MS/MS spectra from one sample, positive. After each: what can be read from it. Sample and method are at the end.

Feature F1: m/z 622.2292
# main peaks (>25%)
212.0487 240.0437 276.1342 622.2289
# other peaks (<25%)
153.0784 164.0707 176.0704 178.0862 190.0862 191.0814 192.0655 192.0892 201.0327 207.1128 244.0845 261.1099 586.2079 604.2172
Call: Ion C30H36F3N3O6P+; neutral C30H35F3N3O6P, RDBE 14; structure open. It comes off at 1.9 min.
Assigned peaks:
622.2289 precursor
604.2172 C30H34F3N3O5P+
586.2079 C30H32F3N3O4P+
261.1099 C13H16F3O2+
244.0845 C9H15N3O3P+
207.1128 C11H15N2O2+
192.0655 C10H10NO3+
190.0862 C11H12NO2+
178.0862 C10H12NO2+
176.0704 C10H10NO2+
164.0707 C9H10NO2+

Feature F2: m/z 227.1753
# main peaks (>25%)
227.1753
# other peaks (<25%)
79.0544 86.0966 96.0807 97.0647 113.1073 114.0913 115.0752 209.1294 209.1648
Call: Ion formula C12H23N2O2+; adduct and structure open. (p = 0.99). It comes off at 2.4 min.
Assigned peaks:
227.1753 precursor
209.1648 C12H21N2O+
115.0752 C6H11O2+
114.0913 C6H12NO+
113.1073 C6H13N2+
96.0807 C6H10N+
79.0544 C6H7+

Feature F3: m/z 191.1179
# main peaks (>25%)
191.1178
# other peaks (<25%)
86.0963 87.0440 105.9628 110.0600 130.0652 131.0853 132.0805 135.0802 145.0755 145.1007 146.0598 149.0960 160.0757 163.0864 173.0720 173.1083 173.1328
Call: Ion formula C11H15N2O+; adduct and structure open. (p = 1.00). It comes off at 1.9 min.
Assigned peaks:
191.1178 precursor
163.0864 C9H11N2O+
160.0757 C10H10NO+
149.0960 C10H13O+
146.0598 C9H8NO+
145.0755 C9H9N2+
135.0802 C9H11O+
132.0805 C9H10N+
131.0853 C10H11+
130.0652 C9H8N+
110.0600 C6H8NO+
86.0963 C5H12N+

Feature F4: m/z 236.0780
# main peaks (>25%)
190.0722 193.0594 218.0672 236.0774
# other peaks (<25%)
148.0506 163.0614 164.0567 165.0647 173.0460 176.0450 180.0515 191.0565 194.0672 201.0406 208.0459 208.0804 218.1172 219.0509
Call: Ion formula C9H10N5O3+; adduct and structure open. (p = 1.00). It comes off at 2.0 min.
Assigned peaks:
236.0774 precursor
218.0672 C9H8N5O2+
208.0459 C7H6N5O3+
201.0406 C9H5N4O2+
194.0672 C7H8N5O2+
193.0594 C7H7N5O2+•
191.0565 C8H7N4O2+
190.0722 C8H8N5O+
180.0515 C6H6N5O2+
176.0450 C8H6N3O2+
173.0460 C8H5N4O+
163.0614 C7H7N4O+

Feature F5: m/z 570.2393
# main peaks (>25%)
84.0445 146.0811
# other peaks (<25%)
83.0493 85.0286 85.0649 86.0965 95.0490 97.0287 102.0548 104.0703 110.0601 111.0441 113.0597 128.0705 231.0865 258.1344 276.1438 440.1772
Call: Tentative composition C23H40NO15+. (p = 0.82). It comes off at 2.5 min.
Assigned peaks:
440.1772 C17H30NO12+
276.1438 C12H22NO6+
258.1344 C12H20NO5+
146.0811 C6H12NO3+
128.0705 C6H10NO2+
113.0597 C6H9O2+
111.0441 C6H7O2+
102.0548 C4H8NO2+
95.0490 C6H7O+
85.0286 C4H5O2+
84.0445 C4H6NO+
83.0493 C5H7O+

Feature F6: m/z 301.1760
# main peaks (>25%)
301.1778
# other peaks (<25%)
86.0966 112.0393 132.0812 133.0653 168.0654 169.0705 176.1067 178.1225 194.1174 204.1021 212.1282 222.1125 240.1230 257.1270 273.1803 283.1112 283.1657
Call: Unassigned. It comes off at 2.1 min.

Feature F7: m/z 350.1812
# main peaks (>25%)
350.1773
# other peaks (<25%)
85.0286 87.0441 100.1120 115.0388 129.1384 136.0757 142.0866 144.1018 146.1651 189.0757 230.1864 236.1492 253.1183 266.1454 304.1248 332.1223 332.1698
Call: Unknown. It comes off at 1.7 min.

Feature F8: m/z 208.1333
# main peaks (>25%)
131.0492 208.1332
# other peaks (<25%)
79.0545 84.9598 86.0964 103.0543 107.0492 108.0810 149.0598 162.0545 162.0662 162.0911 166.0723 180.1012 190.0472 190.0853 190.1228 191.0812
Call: Ion formula C12H18NO2+; adduct and structure open. (p = 1.00). It comes off at 2.0 min.
Assigned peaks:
208.1332 precursor
162.0911 C10H12NO+
149.0598 C9H9O2+
131.0492 C9H7O+
108.0810 C7H10N+
107.0492 C7H7O+
103.0543 C8H7+
79.0545 C6H7+

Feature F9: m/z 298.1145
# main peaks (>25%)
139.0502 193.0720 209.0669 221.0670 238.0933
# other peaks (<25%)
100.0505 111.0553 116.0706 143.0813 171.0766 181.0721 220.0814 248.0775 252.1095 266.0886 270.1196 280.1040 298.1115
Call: Ion formula C11H16N5O5+; adduct and structure open. (p = 1.00). It comes off at 2.2 min.
Assigned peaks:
298.1115 precursor
270.1196 C10H16N5O4+
266.0886 C10H12N5O4+
238.0933 C9H12N5O3+
221.0670 C9H9N4O3+
209.0669 C8H9N4O3+
193.0720 C8H9N4O2+
181.0721 C7H9N4O2+
171.0766 C7H11N2O3+
143.0813 C6H11N2O2+
139.0502 C6H7N2O2+
116.0706 C5H10NO2+
111.0553 C5H7N2O+
100.0505 C3H6N3O+

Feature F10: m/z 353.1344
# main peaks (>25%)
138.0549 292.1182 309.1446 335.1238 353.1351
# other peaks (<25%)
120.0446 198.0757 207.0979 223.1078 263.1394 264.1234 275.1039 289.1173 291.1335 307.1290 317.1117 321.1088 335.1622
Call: Ion formula C16H21N2O7+; adduct and structure open. (p = 0.99). It comes off at 2.2 min.
Assigned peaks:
353.1351 precursor
335.1238 C16H19N2O6+
321.1088 C15H17N2O6+
309.1446 C15H21N2O5+
307.1290 C15H19N2O5+
292.1182 C15H18NO5+
291.1335 C15H19N2O4+
289.1173 C15H17N2O4+
264.1234 C14H18NO4+
263.1394 C14H19N2O3+
223.1078 C11H15N2O3+
207.0979 C7H15N2O5+
198.0757 C9H12NO4+
138.0549 C7H8NO2+
120.0446 C7H6NO+

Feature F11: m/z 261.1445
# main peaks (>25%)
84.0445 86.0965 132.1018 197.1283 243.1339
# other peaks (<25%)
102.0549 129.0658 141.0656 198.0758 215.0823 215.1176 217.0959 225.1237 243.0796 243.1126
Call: Ion formula C11H21N2O5+; adduct and structure open. (p = 1.00). It comes off at 2.2 min.
Assigned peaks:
243.1339 C11H19N2O4+
225.1237 C11H17N2O3+
198.0758 C9H12NO4+
197.1283 C10H17N2O2+
141.0656 C6H9N2O2+
132.1018 C6H14NO2+
129.0658 C5H9N2O2+
102.0549 C4H8NO2+
86.0965 C5H12N+
84.0445 C4H6NO+

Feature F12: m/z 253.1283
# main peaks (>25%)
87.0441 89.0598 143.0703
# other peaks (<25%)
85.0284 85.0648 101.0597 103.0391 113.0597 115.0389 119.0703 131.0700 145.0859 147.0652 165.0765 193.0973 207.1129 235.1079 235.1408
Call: Ion formula C10H21O7+; adduct and structure open. (p = 0.99). It comes off at 2.4 min.
Assigned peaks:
165.0765 C6H13O5+
147.0652 C6H11O4+
145.0859 C7H13O3+
143.0703 C7H11O3+
131.0700 C6H11O3+
119.0703 C5H11O3+
115.0389 C5H7O3+
113.0597 C6H9O2+
103.0391 C4H7O3+
101.0597 C5H9O2+
89.0598 C4H9O2+
87.0441 C4H7O2+
85.0648 C5H9O+
85.0284 C4H5O2+

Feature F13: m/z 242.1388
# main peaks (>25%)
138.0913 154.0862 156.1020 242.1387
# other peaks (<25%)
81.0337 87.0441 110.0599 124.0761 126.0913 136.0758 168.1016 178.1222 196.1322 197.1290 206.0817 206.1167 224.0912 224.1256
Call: C12H20NO4+; most likely C12H19NO4 as [M+H]+. No structure assigned. (p = 0.90). It comes off at 1.8 min.
Assigned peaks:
242.1387 precursor
196.1322 C11H18NO2+
178.1222 C11H16NO+
156.1020 C8H14NO2+
154.0862 C8H12NO2+
138.0913 C8H12NO+
126.0913 C7H12NO+
87.0441 C4H7O2+
81.0337 C5H5O+

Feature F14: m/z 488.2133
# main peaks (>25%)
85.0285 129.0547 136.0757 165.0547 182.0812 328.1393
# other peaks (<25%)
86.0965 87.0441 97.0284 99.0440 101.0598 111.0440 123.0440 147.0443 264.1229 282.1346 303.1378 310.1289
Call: Ion formula C22H34NO11+; adduct and structure open. Likely class: Carboxylic acids and derivatives. (p = 0.99). It comes off at 2.3 min.
Assigned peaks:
328.1393 C15H22NO7+
310.1289 C15H20NO6+
264.1229 C14H18NO4+
182.0812 C9H12NO3+
165.0547 C9H9O3+
147.0443 C9H7O2+
136.0757 C8H10NO+
129.0547 C6H9O3+
123.0440 C7H7O2+
111.0440 C6H7O2+
101.0598 C5H9O2+
99.0440 C5H7O2+
97.0284 C5H5O2+
87.0441 C4H7O2+
86.0965 C5H12N+
85.0285 C4H5O2+

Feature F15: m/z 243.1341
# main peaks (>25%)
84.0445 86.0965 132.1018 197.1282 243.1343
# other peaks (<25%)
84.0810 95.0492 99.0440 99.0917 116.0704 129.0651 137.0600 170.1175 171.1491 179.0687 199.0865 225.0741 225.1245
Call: Ion formula C11H19N2O4+; adduct and structure open. (p = 1.00). It comes off at 2.3 min.
Assigned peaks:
243.1343 precursor
197.1282 C10H17N2O2+
171.1491 C9H19N2O+
170.1175 C9H16NO2+
137.0600 C8H9O2+
132.1018 C6H14NO2+
129.0651 C5H9N2O2+
116.0704 C5H10NO2+
99.0917 C5H11N2+
99.0440 C5H7O2+
95.0492 C6H7O+
86.0965 C5H12N+
84.0810 C5H10N+
84.0445 C4H6NO+

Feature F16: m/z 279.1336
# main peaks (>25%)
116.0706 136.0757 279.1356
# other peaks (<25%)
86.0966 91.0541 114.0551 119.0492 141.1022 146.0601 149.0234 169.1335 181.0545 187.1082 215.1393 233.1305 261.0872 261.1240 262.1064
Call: Level 3: C14H18N2O4 | [M+H]+ | tyrosyl-proline or isomer | NC(Cc1ccc(O)cc1)C(=O)N1CCCC1C(=O)O. It comes off at 2.2 min.
Assigned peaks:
279.1356 precursor
262.1064 C14H16NO4+
149.0234 C8H5O3+
136.0757 C8H10NO+
119.0492 C8H7O+
116.0706 C5H10NO2+
114.0551 C5H8NO2+
91.0541 C7H7+
86.0966 C5H12N+

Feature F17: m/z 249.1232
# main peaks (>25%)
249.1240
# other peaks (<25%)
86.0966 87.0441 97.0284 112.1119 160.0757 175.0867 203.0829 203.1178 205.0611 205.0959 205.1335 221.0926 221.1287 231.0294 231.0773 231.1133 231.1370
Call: Ion formula C13H17N2O3+; adduct and structure open. (p = 0.98). It comes off at 2.4 min.
Assigned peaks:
249.1240 precursor
231.1133 C13H15N2O2+
221.1287 C12H17N2O2+
221.0926 C11H13N2O3+
205.1335 C12H17N2O+
205.0611 C10H9N2O3+
203.1178 C12H15N2O+
175.0867 C10H11N2O+
160.0757 C10H10NO+
112.1119 C7H14N+
97.0284 C5H5O2+
87.0441 C4H7O2+
86.0966 C5H12N+

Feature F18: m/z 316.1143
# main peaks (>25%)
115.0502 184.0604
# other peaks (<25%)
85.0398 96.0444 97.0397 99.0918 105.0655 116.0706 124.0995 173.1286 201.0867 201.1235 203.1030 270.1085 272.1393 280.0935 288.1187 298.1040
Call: Ion formula C12H18N3O7+; adduct and structure open. (p = 0.96). It comes off at 2.0 min.
Assigned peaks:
298.1040 C12H16N3O6+
288.1187 C11H18N3O6+
280.0935 C12H14N3O5+
201.0867 C8H13N2O4+
184.0604 C8H10NO4+
116.0706 C5H10NO2+
115.0502 C4H7N2O2+
97.0397 C4H5N2O+
96.0444 C5H6NO+
85.0398 C3H5N2O+

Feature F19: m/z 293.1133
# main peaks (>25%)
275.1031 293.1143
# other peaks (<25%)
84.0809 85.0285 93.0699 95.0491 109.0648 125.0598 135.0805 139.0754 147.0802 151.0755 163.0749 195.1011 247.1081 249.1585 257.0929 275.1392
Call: Ion formula C14H17N2O5+; adduct and structure open. (p = 0.99). It comes off at 2.0 min.
Assigned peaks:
293.1143 precursor
275.1031 C14H15N2O4+
257.0929 C14H13N2O3+
247.1081 C13H15N2O3+
195.1011 C11H15O3+
163.0749 C10H11O2+
151.0755 C9H11O2+
147.0802 C10H11O+
139.0754 C8H11O2+
135.0805 C9H11O+
125.0598 C7H9O2+
109.0648 C7H9O+
95.0491 C6H7O+
93.0699 C7H9+
85.0285 C4H5O2+
84.0809 C5H10N+

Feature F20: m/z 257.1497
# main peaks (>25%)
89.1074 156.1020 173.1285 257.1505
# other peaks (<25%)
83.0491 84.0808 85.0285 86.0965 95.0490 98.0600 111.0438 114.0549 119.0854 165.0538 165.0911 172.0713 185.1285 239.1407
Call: C12H21N2O4+; most likely C12H20N2O4 as [M+H]+. No structure assigned. (p = 0.82). It comes off at 2.0 min.
Ranked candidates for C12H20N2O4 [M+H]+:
3-oxo-N-[4-(3-oxobutanoylamino)butyl]butanamide, CC(=O)CC(=O)NCCCCNC(=O)CC(C)=O: 0.27
not listed: 0.73
Assigned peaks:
257.1505 precursor
185.1285 C9H17N2O2+
173.1285 C8H17N2O2+
156.1020 C8H14NO2+
114.0549 C5H8NO2+
89.1074 C4H13N2+
85.0285 C4H5O2+

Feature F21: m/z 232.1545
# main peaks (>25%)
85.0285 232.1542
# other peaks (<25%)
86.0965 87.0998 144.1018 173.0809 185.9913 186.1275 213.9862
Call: Fragments are those of a acylcarnitine. Mass fits CAR 4:0, C11H21NO4, as [M+H]+. It comes off at 2.2 min.
Assigned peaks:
232.1542 precursor
173.0809 C8H13O4+
86.0965 C5H12N+
85.0285 C4H5O2+

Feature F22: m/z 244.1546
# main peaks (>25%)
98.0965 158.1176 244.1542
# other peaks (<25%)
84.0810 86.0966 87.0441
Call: Ion formula C12H22NO4+; adduct and structure open. (p = 0.98). It comes off at 2.0 min.
Assigned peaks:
244.1542 precursor
158.1176 C8H16NO2+
98.0965 C6H12N+
87.0441 C4H7O2+

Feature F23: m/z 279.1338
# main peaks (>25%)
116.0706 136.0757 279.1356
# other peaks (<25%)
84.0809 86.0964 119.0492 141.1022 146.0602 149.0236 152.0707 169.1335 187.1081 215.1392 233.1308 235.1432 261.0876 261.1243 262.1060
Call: Not annotated. It comes off at 2.1 min.

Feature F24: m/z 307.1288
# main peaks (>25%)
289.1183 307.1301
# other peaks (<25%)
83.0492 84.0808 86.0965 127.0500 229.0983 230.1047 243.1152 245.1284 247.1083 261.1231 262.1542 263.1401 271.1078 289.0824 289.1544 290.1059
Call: Ion formula C15H19N2O5+; adduct and structure open. (p = 1.00). It comes off at 2.4 min.
Assigned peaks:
307.1301 precursor
289.1183 C15H17N2O4+
271.1078 C15H15N2O3+
261.1231 C14H17N2O3+
247.1083 C13H15N2O3+
245.1284 C14H17N2O2+
127.0500 C5H7N2O2+
86.0965 C5H12N+
84.0808 C5H10N+

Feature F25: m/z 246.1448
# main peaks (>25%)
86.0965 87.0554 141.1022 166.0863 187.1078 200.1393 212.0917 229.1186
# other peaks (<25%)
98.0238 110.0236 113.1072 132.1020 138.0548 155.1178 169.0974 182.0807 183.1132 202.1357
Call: C10H20N3O4+; most likely C10H19N3O4 as [M+H]+. No structure assigned. (p = 0.97). It comes off at 1.8 min.
Ranked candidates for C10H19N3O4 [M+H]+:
Asparaginyl-Isoleucine, CCC(C)C(NC(=O)C(N)CC(N)=O)C(=O)O: 0.18
Asn-Leu, CC(C)CC(NC(=O)C(N)CC(N)=O)C(=O)O: 0.04
not listed: 0.78
Assigned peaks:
229.1186 C10H17N2O4+
200.1393 C9H18N3O2+
187.1078 C8H15N2O3+
183.1132 C9H15N2O2+
182.0807 C9H12NO3+
169.0974 C8H13N2O2+
166.0863 C9H12NO2+
155.1178 C8H15N2O+
141.1022 C7H13N2O+
138.0548 C7H8NO2+
132.1020 C6H14NO2+
113.1072 C6H13N2+
110.0236 C5H4NO2+
98.0238 C4H4NO2+
87.0554 C3H7N2O+
86.0965 C5H12N+

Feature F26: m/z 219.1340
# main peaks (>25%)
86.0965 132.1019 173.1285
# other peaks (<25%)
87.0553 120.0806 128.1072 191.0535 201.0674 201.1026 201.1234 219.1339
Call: Formula C9H18N2O4, ion [M+H]+. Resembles Serylleucine (CC(C)CC(NC(=O)C(N)CO)C(=O)O) but not peak for peak; possibly an isomer. It comes off at 1.9 min.
Assigned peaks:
219.1339 precursor
201.1234 C9H17N2O3+
173.1285 C8H17N2O2+
132.1019 C6H14NO2+
87.0553 C3H7N2O+
86.0965 C5H12N+

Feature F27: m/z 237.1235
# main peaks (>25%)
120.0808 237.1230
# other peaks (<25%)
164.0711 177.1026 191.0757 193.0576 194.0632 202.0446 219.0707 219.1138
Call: C12H17N2O3+; most likely C12H16N2O3 as [M+H]+. No structure assigned. Likely class: Carboxylic acids and derivatives. (p = 0.91). It comes off at 2.0 min.
Ranked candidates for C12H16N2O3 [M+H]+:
2-(ethylcarbamoylamino)-3-phenylpropanoic acid, CCNC(=O)NC(Cc1ccccc1)C(=O)O: 0.14
Ala-phe, CC(N)C(=O)NC(Cc1ccccc1)C(=O)O: 0.11
beta-Ala-Phe, NCCC(=O)NC(Cc1ccccc1)C(=O)O: 0.05
not listed: 0.70
Assigned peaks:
237.1230 precursor
177.1026 C10H13N2O+
120.0808 C8H10N+

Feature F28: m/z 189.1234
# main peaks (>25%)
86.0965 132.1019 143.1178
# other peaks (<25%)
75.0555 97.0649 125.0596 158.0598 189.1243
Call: C8H17N2O3+; most likely C8H16N2O3 as [M+H]+. No structure assigned. Likely class: Carboxylic acids and derivatives. (p = 0.98). It comes off at 2.0 min.
Ranked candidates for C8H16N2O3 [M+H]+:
Gly-Ile, CCC(C)C(NC(=O)CN)C(=O)O: 0.16
Gly-Leu, CC(C)CC(NC(=O)CN)C(=O)O: 0.12
not listed: 0.72
Assigned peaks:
189.1243 precursor
143.1178 C7H15N2O+
132.1019 C6H14NO2+
86.0965 C5H12N+

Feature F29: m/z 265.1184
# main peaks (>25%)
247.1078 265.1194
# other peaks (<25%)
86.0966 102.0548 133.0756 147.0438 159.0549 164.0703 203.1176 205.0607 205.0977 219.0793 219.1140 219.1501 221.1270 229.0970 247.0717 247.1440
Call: C13H17N2O4+; most likely C13H16N2O4 as [M+H]+. No structure assigned. (p = 0.79). It comes off at 2.3 min.
Assigned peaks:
265.1194 precursor
247.1078 C13H15N2O3+
229.0970 C13H13N2O2+
205.0977 C11H13N2O2+
205.0607 C10H9N2O3+
203.1176 C12H15N2O+
164.0703 C9H10NO2+
159.0549 C9H7N2O+
147.0438 C9H7O2+
133.0756 C8H9N2+
102.0548 C4H8NO2+
86.0966 C5H12N+

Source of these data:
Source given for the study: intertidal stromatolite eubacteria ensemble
MS platform: Q Exactive
Sample metadata: method: C18 reverse phase, positive ESI, Q Exactive; material: pool water (dissolved organic matter); site: S10; setting: stromatolite barrage pool
Data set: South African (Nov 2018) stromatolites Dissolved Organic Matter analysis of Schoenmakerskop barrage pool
